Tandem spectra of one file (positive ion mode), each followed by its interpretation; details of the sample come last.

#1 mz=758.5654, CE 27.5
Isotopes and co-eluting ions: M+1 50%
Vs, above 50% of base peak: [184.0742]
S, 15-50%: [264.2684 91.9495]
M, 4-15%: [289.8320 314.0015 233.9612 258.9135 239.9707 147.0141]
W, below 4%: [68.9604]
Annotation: Lipid: PC 34:2 (C42H80NO8P, [M+H]+). Sum composition; the individual chains are not resolved. RT 19.2 min.
Assigned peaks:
- 184.0742 = C5H15NO4P+
- 264.2684 = C18H34N+

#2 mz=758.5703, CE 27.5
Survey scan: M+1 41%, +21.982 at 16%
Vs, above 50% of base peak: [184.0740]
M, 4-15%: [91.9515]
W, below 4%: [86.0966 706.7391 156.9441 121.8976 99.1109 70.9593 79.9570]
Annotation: Level 3: PC 34:2 | C42H80NO8P | [M+H]+. RT 17.4 min.
Assigned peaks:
- 184.0740 = C5H15NO4P+

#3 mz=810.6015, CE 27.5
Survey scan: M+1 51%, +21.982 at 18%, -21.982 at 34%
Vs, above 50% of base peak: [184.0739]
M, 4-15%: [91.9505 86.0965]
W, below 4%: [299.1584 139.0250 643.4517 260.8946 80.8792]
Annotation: [M+H]+ of PC 38:4, C46H84NO8P (rule-based lipid annotation). Sum composition; the individual chains are not resolved. RT 18.2 min.
Assigned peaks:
- 86.0965 = C5H12N+
- 184.0739 = C5H15NO4P+

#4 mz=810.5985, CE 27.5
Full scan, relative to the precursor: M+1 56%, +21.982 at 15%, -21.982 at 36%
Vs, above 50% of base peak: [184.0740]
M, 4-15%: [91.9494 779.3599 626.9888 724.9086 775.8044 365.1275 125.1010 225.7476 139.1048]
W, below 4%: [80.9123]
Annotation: phosphatidylcholine; PC 38:4; C46H84NO8P; [M+H]+. RT 19.0 min.
Assigned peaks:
- 184.0740 = C5H15NO4P+

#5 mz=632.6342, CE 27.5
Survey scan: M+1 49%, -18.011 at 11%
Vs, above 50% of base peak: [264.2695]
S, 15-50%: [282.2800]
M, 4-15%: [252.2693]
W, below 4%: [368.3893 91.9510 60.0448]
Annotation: ceramide; Cer 18:1;O2/24:0; C42H83NO3; [M+H-H2O]+. RT 18.1 min.
Assigned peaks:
- 252.2693 = C17H34N+
- 264.2695 = C18H34N+
- 282.2800 = C18H36NO+

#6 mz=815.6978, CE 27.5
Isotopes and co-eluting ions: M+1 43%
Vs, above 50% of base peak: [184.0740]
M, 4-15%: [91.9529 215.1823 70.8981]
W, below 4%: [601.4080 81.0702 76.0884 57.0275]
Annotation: Fragments are those of a sphingomyelin. Mass fits SM 42:1;O2, C47H95N2O6P, as [M+H]+. Only the total of carbons and double bonds is known. RT 18.6 min.
Assigned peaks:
- 184.0740 = C5H15NO4P+

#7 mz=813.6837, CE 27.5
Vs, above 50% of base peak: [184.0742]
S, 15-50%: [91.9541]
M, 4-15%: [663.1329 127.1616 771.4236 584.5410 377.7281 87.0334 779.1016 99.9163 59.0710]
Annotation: Lipid: SM 42:2;O2 (C47H93N2O6P, [M+H]+). RT 19.6 min.
Assigned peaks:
- 184.0742 = C5H15NO4P+

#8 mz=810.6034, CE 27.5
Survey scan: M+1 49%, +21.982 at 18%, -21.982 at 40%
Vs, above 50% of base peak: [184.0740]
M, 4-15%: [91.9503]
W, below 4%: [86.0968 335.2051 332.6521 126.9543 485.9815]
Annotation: Fragments are those of a phosphatidylcholine. Mass fits PC 38:4, C46H84NO8P, as [M+H]+. Sum composition; the individual chains are not resolved. RT 17.1 min.
Assigned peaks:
- 184.0740 = C5H15NO4P+

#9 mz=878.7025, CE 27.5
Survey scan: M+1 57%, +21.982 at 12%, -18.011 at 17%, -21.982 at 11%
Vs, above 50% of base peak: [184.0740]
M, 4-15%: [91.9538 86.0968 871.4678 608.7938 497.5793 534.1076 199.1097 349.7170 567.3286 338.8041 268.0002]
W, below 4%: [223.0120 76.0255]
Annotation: Level 3: PC O-44:5 | C52H96NO7P | [M+H]+. Sum composition; the individual chains are not resolved. RT 17.2 min.
Assigned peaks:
- 86.0968 = C5H12N+
- 184.0740 = C5H15NO4P+
- 199.1097 = C7H20O4P+

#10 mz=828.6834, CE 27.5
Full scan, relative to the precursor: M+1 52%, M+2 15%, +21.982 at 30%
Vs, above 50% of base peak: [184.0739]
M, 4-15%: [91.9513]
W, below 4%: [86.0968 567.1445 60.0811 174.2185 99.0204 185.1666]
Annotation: [M+H]+ of PC O-40:2, C48H94NO7P (rule-based lipid annotation). Only the total of carbons and double bonds is known. RT 17.0 min.
Assigned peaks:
- 184.0739 = C5H15NO4P+

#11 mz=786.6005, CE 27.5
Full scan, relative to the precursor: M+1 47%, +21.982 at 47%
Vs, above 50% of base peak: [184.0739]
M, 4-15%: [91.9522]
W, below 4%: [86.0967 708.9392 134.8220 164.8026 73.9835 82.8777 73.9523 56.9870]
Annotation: Lipid: PC 36:2 (C44H84NO8P, [M+H]+). Sum composition; the individual chains are not resolved. RT 18.7 min.
Assigned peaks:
- 184.0739 = C5H15NO4P+

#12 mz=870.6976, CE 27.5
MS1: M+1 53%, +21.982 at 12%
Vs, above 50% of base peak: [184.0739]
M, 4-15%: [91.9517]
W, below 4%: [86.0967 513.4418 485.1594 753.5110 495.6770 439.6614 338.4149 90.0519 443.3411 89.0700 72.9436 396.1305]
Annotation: Fragments are those of a phosphatidylcholine. Mass fits PC 42:2, C50H96NO8P, as [M+H]+. RT 17.5 min.
Assigned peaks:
- 184.0739 = C5H15NO4P+

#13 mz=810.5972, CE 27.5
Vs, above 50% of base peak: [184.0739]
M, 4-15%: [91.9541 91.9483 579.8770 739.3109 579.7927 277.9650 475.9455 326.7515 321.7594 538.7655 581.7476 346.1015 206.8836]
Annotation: [M+H]+ of PC 38:4, C46H84NO8P (rule-based lipid annotation). Only the total of carbons and double bonds is known. RT 19.9 min.
Assigned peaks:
- 184.0739 = C5H15NO4P+

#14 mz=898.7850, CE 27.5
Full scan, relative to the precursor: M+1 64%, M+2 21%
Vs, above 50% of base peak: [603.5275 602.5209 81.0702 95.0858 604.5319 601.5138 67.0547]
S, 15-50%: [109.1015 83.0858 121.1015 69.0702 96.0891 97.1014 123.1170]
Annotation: Composition C57H104NO6+; not identified further. Likely class: Glycerolipids. Estimated probability 0.97. RT 20.3 min.
Assigned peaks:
- 67.0547 = C5H7+
- 69.0702 = C5H9+
- 81.0702 = C6H9+
- 83.0858 = C6H11+
- 95.0858 = C7H11+
- 97.1014 = C7H13+
- 109.1015 = C8H13+
- 121.1015 = C9H13+
- 123.1170 = C9H15+
- 602.5209 = C38H68NO4+
- 604.5319 = C38H70NO4+

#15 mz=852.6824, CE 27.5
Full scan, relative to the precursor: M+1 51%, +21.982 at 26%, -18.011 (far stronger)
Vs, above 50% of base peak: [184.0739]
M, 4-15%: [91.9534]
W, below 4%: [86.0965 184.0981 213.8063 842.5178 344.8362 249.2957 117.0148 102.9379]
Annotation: Level 3: PC O-42:4 | C50H94NO7P | [M+H]+. Only the total of carbons and double bonds is known. RT 16.9 min.
Assigned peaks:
- 184.0739 = C5H15NO4P+

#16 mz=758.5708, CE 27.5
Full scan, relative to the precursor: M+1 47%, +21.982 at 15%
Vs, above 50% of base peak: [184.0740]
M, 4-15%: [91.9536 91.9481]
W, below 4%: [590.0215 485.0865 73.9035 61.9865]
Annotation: Level 3: PC 34:2 | C42H80NO8P | [M+H]+. Only the total of carbons and double bonds is known. RT 18.1 min.
Assigned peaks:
- 184.0740 = C5H15NO4P+

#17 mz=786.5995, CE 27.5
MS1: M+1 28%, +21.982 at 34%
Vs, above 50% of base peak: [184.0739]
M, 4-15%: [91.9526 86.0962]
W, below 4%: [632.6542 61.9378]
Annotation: PC 36:2, C44H84NO8P, [M+H]+; phosphatidylcholine by its class-specific fragments. RT 19.1 min.
Assigned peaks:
- 86.0962 = C5H12N+
- 184.0739 = C5H15NO4P+

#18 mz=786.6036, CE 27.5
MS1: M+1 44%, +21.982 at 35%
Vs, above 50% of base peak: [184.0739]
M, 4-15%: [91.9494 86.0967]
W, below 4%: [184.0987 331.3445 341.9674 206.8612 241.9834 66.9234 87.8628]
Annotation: [M+H]+ of PC 36:2, C44H84NO8P (rule-based lipid annotation). Sum composition; the individual chains are not resolved. RT 17.2 min.
Assigned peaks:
- 86.0967 = C5H12N+
- 184.0739 = C5H15NO4P+

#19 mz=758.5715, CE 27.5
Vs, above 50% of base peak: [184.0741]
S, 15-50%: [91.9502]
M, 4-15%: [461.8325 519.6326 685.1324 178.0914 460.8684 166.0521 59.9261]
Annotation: phosphatidylcholine; PC 34:2; C42H80NO8P; [M+H]+. Only the total of carbons and double bonds is known. RT 20.2 min.
Assigned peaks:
- 184.0741 = C5H15NO4P+

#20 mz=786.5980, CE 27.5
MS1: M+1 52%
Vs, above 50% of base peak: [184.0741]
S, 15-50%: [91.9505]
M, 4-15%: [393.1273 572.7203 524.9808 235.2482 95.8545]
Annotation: PC 36:2, C44H84NO8P, [M+H]+; phosphatidylcholine by its class-specific fragments. RT 19.5 min.
Assigned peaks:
- 184.0741 = C5H15NO4P+

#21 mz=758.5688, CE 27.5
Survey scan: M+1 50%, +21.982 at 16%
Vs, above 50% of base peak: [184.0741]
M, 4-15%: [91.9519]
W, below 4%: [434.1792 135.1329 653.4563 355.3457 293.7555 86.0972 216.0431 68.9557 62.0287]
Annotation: PC 34:2, C42H80NO8P, [M+H]+; phosphatidylcholine by its class-specific fragments. RT 18.5 min.
Assigned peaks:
- 184.0741 = C5H15NO4P+

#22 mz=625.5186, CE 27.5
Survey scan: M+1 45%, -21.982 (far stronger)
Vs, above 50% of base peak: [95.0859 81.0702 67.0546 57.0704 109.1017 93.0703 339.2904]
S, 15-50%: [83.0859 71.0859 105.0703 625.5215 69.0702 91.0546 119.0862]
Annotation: C41H69O4+; most likely C41H70O5 as [M+H-H2O]+. No structure assigned. Likely class: Glycerolipids. Estimated probability 0.91. RT 20.7 min.
Assigned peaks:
- 57.0704 = C4H9+
- 67.0546 = C5H7+
- 69.0702 = C5H9+
- 71.0859 = C5H11+
- 81.0702 = C6H9+
- 83.0859 = C6H11+
- 91.0546 = C7H7+
- 93.0703 = C7H9+
- 95.0859 = C7H11+
- 105.0703 = C8H9+
- 109.1017 = C8H13+
- 119.0862 = C9H11+
- 339.2904 = C21H39O3+
- 625.5215 = precursor

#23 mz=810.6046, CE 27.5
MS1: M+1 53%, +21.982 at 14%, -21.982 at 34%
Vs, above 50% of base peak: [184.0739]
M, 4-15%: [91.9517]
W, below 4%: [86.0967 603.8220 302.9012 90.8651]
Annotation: Level 3: PC 38:4 | C46H84NO8P | [M+H]+. RT 17.9 min.
Assigned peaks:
- 184.0739 = C5H15NO4P+

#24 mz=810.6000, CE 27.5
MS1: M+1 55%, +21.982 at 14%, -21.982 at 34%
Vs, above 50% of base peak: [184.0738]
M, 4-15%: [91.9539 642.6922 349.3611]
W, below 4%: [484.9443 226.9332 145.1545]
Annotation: Lipid: PC 38:4 (C46H84NO8P, [M+H]+). Only the total of carbons and double bonds is known. RT 18.6 min.
Assigned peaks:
- 184.0738 = C5H15NO4P+

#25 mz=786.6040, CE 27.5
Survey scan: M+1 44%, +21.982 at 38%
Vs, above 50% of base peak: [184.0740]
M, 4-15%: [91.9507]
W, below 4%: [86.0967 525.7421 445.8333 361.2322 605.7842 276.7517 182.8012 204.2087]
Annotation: PC 36:2, C44H84NO8P, [M+H]+; phosphatidylcholine by its class-specific fragments. RT 17.6 min.
Assigned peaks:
- 184.0740 = C5H15NO4P+

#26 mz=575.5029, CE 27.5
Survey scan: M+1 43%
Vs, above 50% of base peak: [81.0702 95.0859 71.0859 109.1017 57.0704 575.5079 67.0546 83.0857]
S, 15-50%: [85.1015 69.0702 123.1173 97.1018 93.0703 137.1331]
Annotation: Composition C37H67O4+; not identified further. Likely class: Glycerolipids. Estimated probability 1.00. RT 20.5 min.
Assigned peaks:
- 57.0704 = C4H9+
- 67.0546 = C5H7+
- 69.0702 = C5H9+
- 71.0859 = C5H11+
- 81.0702 = C6H9+
- 83.0857 = C6H11+
- 85.1015 = C6H13+
- 93.0703 = C7H9+
- 95.0859 = C7H11+
- 97.1018 = C7H13+
- 109.1017 = C8H13+
- 123.1173 = C9H15+
- 137.1331 = C10H17+
- 575.5079 = precursor

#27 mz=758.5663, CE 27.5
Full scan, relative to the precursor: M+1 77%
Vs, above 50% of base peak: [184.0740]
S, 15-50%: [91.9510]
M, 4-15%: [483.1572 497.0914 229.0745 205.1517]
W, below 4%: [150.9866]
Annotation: phosphatidylcholine; PC 34:2; C42H80NO8P; [M+H]+. RT 19.6 min.
Assigned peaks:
- 184.0740 = C5H15NO4P+

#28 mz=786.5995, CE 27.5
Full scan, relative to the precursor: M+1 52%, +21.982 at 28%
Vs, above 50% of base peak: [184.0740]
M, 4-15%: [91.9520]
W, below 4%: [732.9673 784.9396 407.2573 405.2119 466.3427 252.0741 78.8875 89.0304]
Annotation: Level 3: PC 36:2 | C44H84NO8P | [M+H]+. RT 18.0 min.
Assigned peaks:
- 184.0740 = C5H15NO4P+

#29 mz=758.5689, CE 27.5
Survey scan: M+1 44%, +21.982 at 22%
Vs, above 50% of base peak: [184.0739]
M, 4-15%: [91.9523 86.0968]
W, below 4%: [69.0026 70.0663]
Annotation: Level 3: PC 34:2 | C42H80NO8P | [M+H]+. RT 17.0 min.
Assigned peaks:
- 86.0968 = C5H12N+
- 184.0739 = C5H15NO4P+

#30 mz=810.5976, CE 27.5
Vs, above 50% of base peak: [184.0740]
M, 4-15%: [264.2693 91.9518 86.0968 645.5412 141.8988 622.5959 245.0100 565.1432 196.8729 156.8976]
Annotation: Lipid: PC 38:4 (C46H84NO8P, [M+H]+). RT 19.5 min.
Assigned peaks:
- 86.0968 = C5H12N+
- 184.0740 = C5H15NO4P+
- 264.2693 = C18H34N+
- 622.5959 = C43H76NO+ loss of C3H9O7P
- 645.5412 = C41H74O3P+ loss of C5H11NO5

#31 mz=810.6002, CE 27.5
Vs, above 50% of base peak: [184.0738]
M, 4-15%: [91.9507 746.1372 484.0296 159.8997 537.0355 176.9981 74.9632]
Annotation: PC 38:4, C46H84NO8P, [M+H]+; phosphatidylcholine by its class-specific fragments. RT 20.3 min.
Assigned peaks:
- 184.0738 = C5H15NO4P+

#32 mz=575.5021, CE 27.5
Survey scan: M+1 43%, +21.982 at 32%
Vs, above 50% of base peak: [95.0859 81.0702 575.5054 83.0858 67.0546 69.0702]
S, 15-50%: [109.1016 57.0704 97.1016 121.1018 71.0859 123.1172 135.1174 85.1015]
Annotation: Composition C37H67O4+; not identified further. Likely class: Glycerolipids. Estimated probability 1.00. RT 20.1 min.
Assigned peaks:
- 57.0704 = C4H9+
- 67.0546 = C5H7+
- 69.0702 = C5H9+
- 71.0859 = C5H11+
- 81.0702 = C6H9+
- 83.0858 = C6H11+
- 85.1015 = C6H13+
- 95.0859 = C7H11+
- 97.1016 = C7H13+
- 109.1016 = C8H13+
- 121.1018 = C9H13+
- 123.1172 = C9H15+
- 135.1174 = C10H15+
- 575.5054 = precursor

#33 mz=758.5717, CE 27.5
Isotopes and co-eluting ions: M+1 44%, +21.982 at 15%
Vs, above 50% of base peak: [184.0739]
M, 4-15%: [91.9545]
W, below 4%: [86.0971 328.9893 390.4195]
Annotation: phosphatidylcholine; PC 34:2; C42H80NO8P; [M+H]+. RT 17.7 min.
Assigned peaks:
- 184.0739 = C5H15NO4P+

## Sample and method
Organism: Mus musculus
MS platform: Thermo Q Exactive Orbitrap
Sample: medium: high-fat diet; treatment: dimethyl fumarate; material: blood plasma; chromatography: Reversed phase; Thermo Acclaim C30 (150 x 2.1mm,3um); sample source: Plasma; diet: HFD
Data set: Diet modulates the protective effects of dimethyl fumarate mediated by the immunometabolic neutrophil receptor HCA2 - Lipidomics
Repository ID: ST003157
